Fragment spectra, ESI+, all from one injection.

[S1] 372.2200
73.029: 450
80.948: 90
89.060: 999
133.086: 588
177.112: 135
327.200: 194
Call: C15H34NO9+; most likely C15H30O9 as [M+NH4]+. No structure assigned. Likely class: Carboxylic acids and derivatives. Confidence 0.98. Retention 4.2 min.
Peaks:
  73.029: C3H5O2+
  89.060: C4H9O2+
  133.086: C6H13O3+
  177.112: C8H17O4+ (loss of C7H17NO5)
  327.200: C14H31O8+ (loss of CH3NO)
Possible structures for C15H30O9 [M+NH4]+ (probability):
  0.22 O=COCCOCCOCCOCCOCCOCCOCCO (in silico)
  0.05 O=C(O)CCOCCOCCOCCOCCOCCOCCO
  0.73 none of these

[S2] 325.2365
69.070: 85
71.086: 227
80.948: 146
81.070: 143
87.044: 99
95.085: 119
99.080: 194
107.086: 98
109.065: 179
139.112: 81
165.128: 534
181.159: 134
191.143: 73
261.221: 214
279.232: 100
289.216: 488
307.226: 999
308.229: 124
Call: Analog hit: FA 18:2;O | [M+H]+ | delta +27.9949 | +CO. Ion C19H33O4+, neutral C19H32O4. The link is tentative. Retention 4.2 min.
Peaks:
  81.070: C6H9+
  95.085: C7H11+
  99.080: C6H11O+
  107.086: C8H11+
  109.065: C7H9O+
  139.112: C9H15O+ (loss of C10H18O3)
  165.128: C11H17O+ (loss of C8H16O3)
  181.159: C12H21O+ (loss of C7H12O3)
  191.143: C13H19O+ (loss of C6H14O3)
  261.221: C18H29O+ (loss of CH2O2 + H2O)
  279.232: C18H31O2+ (loss of CH2O2)
  289.216: C19H29O2+ (loss of 2 H2O)
  307.226: C19H31O3+ (loss of H2O)

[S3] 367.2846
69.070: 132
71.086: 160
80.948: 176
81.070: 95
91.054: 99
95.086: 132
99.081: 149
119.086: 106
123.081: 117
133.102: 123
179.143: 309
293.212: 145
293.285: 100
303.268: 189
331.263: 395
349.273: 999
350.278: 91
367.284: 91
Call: Ion formula C22H39O4+; adduct and structure open. Confidence 0.99. Retention 4.4 min.
Peaks:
  69.070: C5H9+
  71.086: C5H11+
  81.070: C6H9+
  91.054: C7H7+
  95.086: C7H11+
  99.081: C6H11O+
  119.086: C9H11+
  123.081: C8H11O+
  133.102: C10H13+
  179.143: C12H19O+ (loss of C10H20O3)
  293.212: C18H29O3+ (loss of C4H10O)
  293.285: C20H37O+ (loss of C2H2O3)
  303.268: C21H35O+ (loss of CH2O2 + H2O)
  331.263: C22H35O2+ (loss of 2 H2O)
  349.273: C22H37O3+ (loss of H2O)
  367.284: precursor

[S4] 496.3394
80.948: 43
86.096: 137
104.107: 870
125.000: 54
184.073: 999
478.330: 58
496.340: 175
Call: Fragments are those of a lysophosphatidylcholine. Mass fits LPC 16:0, C24H50NO7P, as [M+H]+. Retention 4.3 min.
Peaks:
  86.096: C5H12N+
  104.107: C5H14NO+
  125.000: C2H6O4P+
  184.073: C5H15NO4P+
  478.330: C24H49NO6P+ (loss of H2O)
  496.340: precursor

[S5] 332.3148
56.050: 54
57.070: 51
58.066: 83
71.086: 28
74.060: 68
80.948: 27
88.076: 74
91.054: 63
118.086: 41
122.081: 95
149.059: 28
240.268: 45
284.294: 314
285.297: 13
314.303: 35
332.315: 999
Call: Ion formula C19H42NO3+; adduct and structure open. Likely class: Organonitrogen compounds. Confidence 0.97. Retention 4.2 min.
Peaks:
  56.050: C3H6N+
  57.070: C4H9+
  58.066: C3H8N+
  71.086: C5H11+
  74.060: C3H8NO+
  88.076: C4H10NO+
  91.054: C7H7+
  118.086: C5H12NO2+
  122.081: C4H12NO3+
  240.268: C16H34N+ (loss of C3H8O3)
  284.294: C18H38NO+ (loss of CH4O2)
  332.315: precursor
Possible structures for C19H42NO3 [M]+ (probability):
  0.14 CCCCCCCCCCCCCCC[N+](O)(CCO)CCO (in silico)
  0.86 none of these

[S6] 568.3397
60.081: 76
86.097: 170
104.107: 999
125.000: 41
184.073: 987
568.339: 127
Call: Fragments are those of a lysophosphatidylcholine. Mass fits LPC 22:6, C30H50NO7P, as [M+H]+. Retention 4.2 min.
Peaks:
  60.081: C3H10N+
  86.097: C5H12N+
  104.107: C5H14NO+
  125.000: C2H6O4P+
  184.073: C5H15NO4P+
  568.339: precursor

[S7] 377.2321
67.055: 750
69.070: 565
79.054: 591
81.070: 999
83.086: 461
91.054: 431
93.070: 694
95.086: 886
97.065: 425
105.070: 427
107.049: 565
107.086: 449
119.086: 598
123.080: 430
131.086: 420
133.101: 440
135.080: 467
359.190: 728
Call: Ion formula C22H33O5+; adduct and structure open. Confidence 1.00. Retention 4.0 min.
Peaks:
  67.055: C5H7+
  69.070: C5H9+
  79.054: C6H7+
  81.070: C6H9+
  83.086: C6H11+
  91.054: C7H7+
  93.070: C7H9+
  95.086: C7H11+
  97.065: C6H9O+
  105.070: C8H9+
  107.049: C7H7O+
  107.086: C8H11+
  119.086: C9H11+
  123.080: C8H11O+
  131.086: C10H11+
  133.101: C10H13+
  135.080: C9H11O+

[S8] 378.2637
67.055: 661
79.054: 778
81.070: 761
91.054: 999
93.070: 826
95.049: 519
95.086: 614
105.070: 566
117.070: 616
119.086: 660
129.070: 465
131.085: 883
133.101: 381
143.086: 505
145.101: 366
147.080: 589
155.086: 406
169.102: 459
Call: Ion formula C22H36NO4+; adduct and structure open. Confidence 1.00. Retention 4.2 min.
Peaks:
  67.055: C5H7+
  79.054: C6H7+
  81.070: C6H9+
  91.054: C7H7+
  93.070: C7H9+
  95.049: C6H7O+
  95.086: C7H11+
  105.070: C8H9+
  117.070: C9H9+
  119.086: C9H11+
  129.070: C10H9+
  131.085: C10H11+
  133.101: C10H13+
  143.086: C11H11+
  145.101: C11H13+
  147.080: C10H11O+
  155.086: C12H11+
  169.102: C13H13+

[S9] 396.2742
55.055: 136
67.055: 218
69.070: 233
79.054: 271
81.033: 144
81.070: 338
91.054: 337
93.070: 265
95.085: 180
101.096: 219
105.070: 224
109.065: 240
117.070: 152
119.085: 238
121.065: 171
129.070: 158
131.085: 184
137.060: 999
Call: C22H38NO5+; most likely C22H34O5 as [M+NH4]+. No structure assigned. Confidence 0.91. Retention 4.3 min.
Peaks:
  55.055: C4H7+
  67.055: C5H7+
  69.070: C5H9+
  79.054: C6H7+
  81.033: C5H5O+
  81.070: C6H9+
  91.054: C7H7+
  93.070: C7H9+
  95.085: C7H11+
  101.096: C6H13O+
  105.070: C8H9+
  109.065: C7H9O+
  117.070: C9H9+
  119.085: C9H11+
  121.065: C8H9O+
  129.070: C10H9+
  131.085: C10H11+
  137.060: C8H9O2+
Possible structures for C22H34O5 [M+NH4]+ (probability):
  0.06 CC(=O)OCC1=CC(=O)CC2C1(C)CCC(C)C2(C)CCC(C)CC(=O)O
  0.94 none of these

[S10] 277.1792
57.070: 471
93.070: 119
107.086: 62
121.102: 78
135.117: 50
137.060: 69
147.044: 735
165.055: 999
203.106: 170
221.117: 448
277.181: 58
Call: Ion formula C17H25O3+; adduct and structure open. Likely class: Cinnamic acids and derivatives. Confidence 1.00. Retention 4.1 min.
Peaks:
  57.070: C4H9+
  93.070: C7H9+ (loss of C10H16O3)
  107.086: C8H11+ (loss of C9H14O3)
  121.102: C9H13+ (loss of C8H12O3)
  135.117: C10H15+ (loss of C7H10O3)
  137.060: C8H9O2+ (loss of C9H16O)
  147.044: C9H7O2+ (loss of C8H18O)
  165.055: C9H9O3+ (loss of C8H16)
  203.106: C13H15O2+ (loss of C4H10O)
  221.117: C13H17O3+ (loss of C4H8)
  277.181: precursor

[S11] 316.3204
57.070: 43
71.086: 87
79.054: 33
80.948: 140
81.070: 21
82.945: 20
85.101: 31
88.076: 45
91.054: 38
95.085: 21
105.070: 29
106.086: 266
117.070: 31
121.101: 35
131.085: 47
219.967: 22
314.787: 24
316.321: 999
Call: Ion formula C19H42NO2+; adduct and structure open. Confidence 0.99. Retention 3.9 min.
Peaks:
  57.070: C4H9+
  71.086: C5H11+
  79.054: C6H7+
  81.070: C6H9+
  85.101: C6H13+
  95.085: C7H11+
  121.101: C9H13+ (loss of C10H29NO2)
  316.321: precursor

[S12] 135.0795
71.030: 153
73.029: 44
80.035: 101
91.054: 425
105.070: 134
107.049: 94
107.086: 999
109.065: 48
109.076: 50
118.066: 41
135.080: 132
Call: C9H11O+; most likely C9H10O as [M+H]+. No structure assigned. Likely class: Benzene and substituted derivatives. Confidence 0.96. Retention 3.9 min.
Peaks:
  91.054: C7H7+ (loss of C2H4O)
  105.070: C8H9+ (loss of CH2O)
  107.049: C7H7O+ (loss of C2H4)
  107.086: C8H11+ (loss of CO)
  109.065: C7H9O+ (loss of C2H2)
  135.080: precursor
Possible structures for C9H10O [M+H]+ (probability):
  0.16 2,4-Dimethylbenzaldehyde, Cc1ccc(C=O)c(C)c1
  0.09 3,4-Dimethylbenzaldehyde, Cc1ccc(C=O)cc1C
  0.05 3,5-Dimethylbenzaldehyde, Cc1cc(C)cc(C=O)c1
  0.04 2,3-Dimethylbenzaldehyde, Cc1cccc(C=O)c1C
  0.66 none of these

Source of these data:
Source given for the study: environmental samples
MS platform: Q Exactive
Preparation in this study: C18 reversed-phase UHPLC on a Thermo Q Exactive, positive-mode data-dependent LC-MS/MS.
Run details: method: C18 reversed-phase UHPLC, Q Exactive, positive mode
Title: EMP 500 Metabolomics
Keywords: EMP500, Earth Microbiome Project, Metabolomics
